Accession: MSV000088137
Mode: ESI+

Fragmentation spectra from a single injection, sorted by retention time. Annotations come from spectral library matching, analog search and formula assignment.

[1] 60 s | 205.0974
189.074 133
188.071 999 C11H10NO2+ loss of NH3
170.060 40 C11H8NO+ loss of H2O + NH3
159.092 83 C10H11N2+ loss of CH2O2
147.063 88
146.060 804 C9H8NO+ loss of C2H5NO
144.081 123 C10H10N+ loss of CH3NO2
132.081 43 C9H10N+ loss of C2H3NO2
118.065 88 C8H8N+ loss of C3H5NO2
C11H12N2O2, seen as [M+H]+. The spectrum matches Tryptophan, NC(Cc1c[nH]c2ccccc12)C(=O)O (MSI level 2). The isomer O=C(O)CNCc1c[nH]c2ccccc12 fits about as well.

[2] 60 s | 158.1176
158.118 355 C8H16NO2+ precursor
141.111 98
140.107 999 C8H14NO+ loss of H2O
135.946 49
131.974 43
128.951 106
125.003 140
113.964 164
112.112 154 C7H14N+ loss of CH2O2
106.992 129
97.008 55
90.948 31
72.937 37
55.935 69
The ion is C8H16NO2+. (p = 1.00)

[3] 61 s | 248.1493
248.149 109 C11H22NO5+ precursor
231.113 146
230.139 484 C11H20NO4+ loss of H2O
212.128 142 C11H18NO3+ loss of 2 H2O
204.122 128
203.118 708
202.144 184 C10H20NO3+ loss of CH2O2
202.107 118 C9H16NO4+ loss of C2H6O
188.071 265
184.134 656 C10H18NO2+ loss of CH2O2 + H2O
170.118 337 C9H16NO2+ loss of C2H6O3
167.107 204 C10H15O2+ loss of CH7NO3
166.123 158 C10H16NO+ loss of CH6O4
160.076 783 C10H10NO+ loss of CH12O4
156.102 117 C8H14NO2+ loss of C3H8O3
153.055 107 C8H9O3+ loss of C3H13NO2
149.108 119
146.060 128 C9H8NO+
132.081 248 C9H10N+
130.087 239 C6H12NO2+
124.087 105
123.068 218 C7H9NO+•
112.076 577 C6H10NO+
101.060 195 C5H9O2+
100.076 628 C5H10NO+
85.065 999 C5H9O+
84.081 237 C5H10N+
81.034 222 C5H5O+
Likely formula C11H21NO5 ([M+H]+, ion C11H22NO5+). (p = 0.96)

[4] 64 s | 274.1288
274.129 999 C12H20NO6+ precursor
256.118 425 C12H18NO5+ loss of H2O
238.107 166 C12H16NO4+ loss of 2 H2O
232.117 112 C10H18NO5+ loss of C2H2O
228.123 69 C11H18NO4+ loss of CH2O2
214.108 96 C10H16NO4+ loss of C2H4O2
212.092 82 C10H14NO4+ loss of C2H6O2
196.097 200 C10H14NO3+ loss of C2H6O3
193.123 79
184.097 75 C9H14NO3+ loss of C3H6O3
174.077 92 C7H12NO4+
156.102 143 C8H14NO2+
156.066 93 C7H10NO3+
150.092 89 C9H12NO+
138.092 78 C8H12NO+
138.055 68 C7H8NO2+
132.066 69 C5H10NO3+
128.071 77 C6H10NO2+
114.055 84 C5H8NO2+
112.076 85 C6H10NO+
101.060 245 C5H9O2+
100.076 83 C5H10NO+
96.045 61 C5H6NO+
84.081 72 C5H10N+
83.049 72 C5H7O+
72.081 74 C4H10N+
70.065 67 C4H8N+
55.055 102 C4H7+
The ion is C12H20NO6+. (p = 0.99)

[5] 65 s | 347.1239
347.124 174 C17H19N2O6+ precursor
301.118 93 C16H17N2O4+ loss of CH2O2
285.136 68
274.127 76
273.123 404 C15H17N2O3+ loss of C2H2O3
256.097 112 C15H14NO3+ loss of C2H5NO3
246.113 34
216.066 64 C12H10NO3+
186.092 31
168.085 82
167.082 999 C8H11N2O2+
163.039 77 C9H7O3+
151.075 185 C9H11O2+
139.087 62 C7H11N2O+
111.092 36
101.060 37
Likely formula C17H18N2O6 ([M+H]+, ion C17H19N2O6+). (p = 0.94)

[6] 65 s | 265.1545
265.155 999 C14H21N2O3+ precursor
249.123 39 C13H17N2O3+ loss of CH4
249.087 29
248.128 32 C14H18NO3+ loss of NH3
248.092 59
222.076 22
220.153 24
220.096 41 C12H14NO3+ loss of C2H7N
219.150 112 C13H19N2O+ loss of CH2O2
194.082 35 C10H12NO3+ loss of C4H9N
180.102 23 C10H14NO2+ loss of C4H7NO
176.071 37 C10H10NO2+ loss of C4H11NO
167.082 29 C8H11N2O2+ loss of C6H10O
166.086 192 C9H12NO2+ loss of C5H9NO
149.060 21 C9H9O2+
148.076 22 C9H10NO+
122.071 55
121.089 30 C8H11N+•
121.065 24 C8H9O+
120.081 43 C8H10N+
113.964 39
101.060 43 C5H9O2+
96.044 23 C5H6NO+
84.081 25 C5H10N+
81.034 26 C5H5O+
74.060 61 C3H8NO+
70.065 45 C4H8N+
55.055 25 C4H7+
The ion is C14H21N2O3+. (p = 0.98)

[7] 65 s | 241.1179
241.117 227 C11H17N2O4+ precursor
225.076 87
224.111 128
224.092 93 C11H14NO4+ loss of NH3
223.144 71
223.108 999 C11H15N2O3+ loss of H2O
207.065 55
206.045 45
205.134 49
205.097 99 C11H13N2O2+ loss of 2 H2O
196.117 45
196.097 77 C10H14NO3+ loss of CH3NO
195.113 454 C10H15N2O2+ loss of CH2O2
181.050 34
179.071 108 C10H11O3+ loss of CH6N2O
178.086 45 C10H12NO2+ loss of CH5NO2
177.102 36
151.075 39
150.092 56 C9H12NO+ loss of C2H5NO3
142.098 37
142.050 35
112.076 45 C6H10NO+
101.060 53 C5H9O2+
99.044 32
95.049 32
84.081 623 C5H10N+
84.044 175 C4H6NO+
70.065 49 C4H8N+
Likely formula C11H16N2O4 ([M+H]+, ion C11H17N2O4+). (p = 0.84)

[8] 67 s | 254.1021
254.102 611 C12H16NO5+ precursor
237.076 120 C12H13O5+ loss of NH3
236.128 106
236.092 177 C12H14NO4+ loss of H2O
235.144 112
227.175 741
208.097 225 C11H14NO3+ loss of CH2O2
207.065 149 C11H11O4+ loss of CH5NO
195.065 96 C10H11O4+ loss of C2H5NO
192.066 95 C10H10NO3+ loss of C2H6O2
191.071 128 C11H11O3+ loss of CH5NO2
177.055 110 C10H9O3+ loss of C2H7NO2
160.076 237 C10H10NO+ loss of C2H6O4
158.118 334
154.050 999 C7H8NO3+
140.035 725 C6H6NO3+
136.076 183 C8H10NO+
133.086 191 C6H13O3+
131.071 126 C6H11O3+
125.060 82 C7H9O2+
110.060 83 C6H8NO+
103.039 347 C4H7O3+
101.060 457 C5H9O2+
89.060 390 C4H9O2+
87.044 262 C4H7O2+
83.049 98 C5H7O+
70.065 190 C4H8N+
55.055 186 C4H7+
Likely formula C12H15NO5 ([M+H]+, ion C12H16NO5+). (p = 0.95)
